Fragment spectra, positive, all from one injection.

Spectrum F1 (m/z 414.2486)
m=181.122 i=100 (C11H17O2+); m=347.186 i=28 (C20H27O5+ (CH9NO2 lost)); m=329.175 i=27; m=163.112 i=25 (C11H15O+); m=157.101 i=20 (C12H13+); m=283.169 i=19 (C19H23O2+); m=365.159 i=18; m=311.164 i=17; m=301.180 i=16 (C19H25O3+); m=379.174 i=16; m=319.154 i=16; m=347.148 i=15; m=125.060 i=14 (C7H9O2+); m=217.122 i=14 (C14H17O2+)
What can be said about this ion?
Ion C21H36NO7+, likely [M+NH4]+ of C21H32O7; structure open. Estimated probability 0.95. Elutes at 7.6 min.

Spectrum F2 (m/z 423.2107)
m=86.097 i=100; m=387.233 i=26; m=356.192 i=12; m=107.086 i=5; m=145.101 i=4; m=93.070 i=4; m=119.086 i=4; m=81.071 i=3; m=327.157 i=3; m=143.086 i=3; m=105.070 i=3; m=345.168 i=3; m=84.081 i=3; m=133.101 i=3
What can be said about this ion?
No confident match or formula. Elutes at 7.6 min.

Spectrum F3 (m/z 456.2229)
m=389.160 i=100 (C21H25O7+ (CH9NO2 lost)); m=407.172 i=98 (C21H27O8+ (CH7NO lost)); m=421.184 i=98; m=361.165 i=90 (C20H25O6+ (C2H9NO3 lost)); m=343.154 i=81 (C20H23O5+); m=301.144 i=73; m=283.133 i=70; m=329.138 i=70 (C19H21O5+); m=287.128 i=66; m=109.065 i=58 (C7H9O+); m=315.160 i=54 (C19H23O4+); m=311.128 i=53 (C19H19O4+); m=347.149 i=52 (C19H23O6+); m=81.070 i=52 (C6H9+)
Annotation?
Ion C22H34NO9+, likely [M+NH4]+ of C22H30O9; structure open. Estimated probability 0.95. Elutes at 7.7 min.

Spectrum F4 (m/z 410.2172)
m=375.180 i=100 (C21H27O6+ (H2O + NH3 lost)); m=393.194 i=84; m=315.159 i=72 (C19H23O4+ (C2H9NO3 lost)); m=361.165 i=71 (C20H25O6+ (CH7NO lost)); m=343.154 i=60; m=329.175 i=55 (C20H25O4+ (CH7NO3 lost)); m=347.185 i=52; m=357.170 i=43; m=333.170 i=42 (C19H25O5+ (C2H7NO2 lost)); m=297.149 i=40 (C19H21O3+); m=301.144 i=37 (C18H21O4+); m=269.154 i=36 (C18H21O2+); m=255.138 i=33; m=393.152 i=33
Which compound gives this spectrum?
Ion C21H32NO7+, likely [M+NH4]+ of C21H28O7; structure open. Estimated probability 0.95. Elutes at 7.7 min.

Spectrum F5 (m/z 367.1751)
m=107.086 i=100 (C8H11+); m=229.123 i=94 (C15H17O2+); m=367.176 i=80 (C19H27O7+ precursor); m=125.060 i=72 (C7H9O2+); m=289.144 i=71 (C17H21O4+ (C2H6O3 lost)); m=145.101 i=67 (C11H13+); m=243.139 i=67 (C16H19O2+); m=187.112 i=66 (C13H15O+); m=335.149 i=65 (C18H23O6+ (CH4O lost)); m=257.117 i=63; m=275.128 i=62 (C16H19O4+ (C3H8O3 lost)); m=109.065 i=61 (C7H9O+); m=159.117 i=60 (C12H15+); m=81.071 i=60 (C6H9+)
Best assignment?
Composition C19H27O7+; not identified further. Estimated probability 1.00. Elutes at 7.7 min.

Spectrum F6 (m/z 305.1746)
m=305.175 i=100 (C18H25O4+ precursor); m=287.164 i=79 (C18H23O3+ (H2O lost)); m=149.060 i=43; m=205.122 i=41; m=245.154 i=39 (C16H21O2+ (C2H4O2 lost)); m=163.075 i=38; m=259.169 i=34; m=245.117 i=32 (C15H17O3+ (C3H8O lost)); m=81.071 i=31 (C6H9+); m=157.101 i=31 (C12H13+); m=171.117 i=29 (C13H15+); m=247.133 i=29 (C15H19O3+ (C3H6O lost)); m=199.112 i=28 (C14H15O+); m=145.101 i=27 (C11H13+)
Annotation?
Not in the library, but it fragments like parthenolide (C=C1C(=O)OC2C1CCC(C)=CCCC1(C)OC21) offset by +56.0262 = +C3H4O. Formula C18H24O4, [M+H]+. The scaffold is a hypothesis. Elutes at 7.7 min.

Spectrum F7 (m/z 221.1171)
m=221.117 i=100 (C13H17O3+ precursor); m=177.127 i=61 (C12H17O+ (CO2 lost)); m=161.096 i=55 (C11H13O+ (C2H4O2 lost)); m=175.112 i=34 (C12H15O+ (CH2O2 lost)); m=135.081 i=31 (C9H11O+ (C4H6O2 lost)); m=133.101 i=28; m=203.107 i=26 (C13H15O2+ (H2O lost)); m=179.107 i=25 (C11H15O2+ (C2H2O lost)); m=119.086 i=21 (C9H11+); m=107.086 i=19 (C8H11+); m=81.071 i=18 (C6H9+); m=137.060 i=17 (C8H9O2+ (C5H8O lost)); m=109.102 i=16 (C8H13+); m=185.096 i=15 (C13H13O+ (2 H2O lost))
What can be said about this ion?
Ion C13H17O3+, likely [M+H]+ of C13H16O3; structure open. Estimated probability 0.85. Elutes at 7.8 min.
Ranked candidates for C13H16O3 [M+H]+: CC(=O)C=CC12OC1(C)C=CC(=O)C2(C)C, p=10% | not listed, p=90%

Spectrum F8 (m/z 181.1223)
m=181.122 i=100 (C11H17O2+ precursor); m=135.117 i=27 (C10H15+ (CH2O2 lost)); m=163.112 i=26 (C11H15O+ (H2O lost)); m=107.086 i=15 (C8H11+ (C3H6O2 lost)); m=121.101 i=11 (C9H13+ (C2H4O2 lost)); m=93.070 i=9 (C7H9+ (C4H8O2 lost)); m=95.086 i=7 (C7H11+ (C4H6O2 lost)); m=145.101 i=6 (C11H13+ (2 H2O lost)); m=125.060 i=6 (C7H9O2+ (C4H8 lost)); m=121.065 i=5 (C8H9O+ (C3H8O lost)); m=139.076 i=4 (C8H11O2+ (C3H6 lost)); m=149.096 i=4; m=123.081 i=3 (C8H11O+ (C3H6O lost)); m=79.055 i=3 (C6H7+)
Best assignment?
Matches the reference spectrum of Dihydroactinidiolide. Formula C11H16O2, ion [M+H]+, structure C12=CC(=O)OC1(C)CCCC2(C)C. Elutes at 7.9 min.

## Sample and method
Source given for the study: environmental samples
Instrument: Q Exactive
Preparation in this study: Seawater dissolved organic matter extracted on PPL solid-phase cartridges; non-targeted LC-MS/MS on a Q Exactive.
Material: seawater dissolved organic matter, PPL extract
Extract: PPL solid-phase extraction
Setting: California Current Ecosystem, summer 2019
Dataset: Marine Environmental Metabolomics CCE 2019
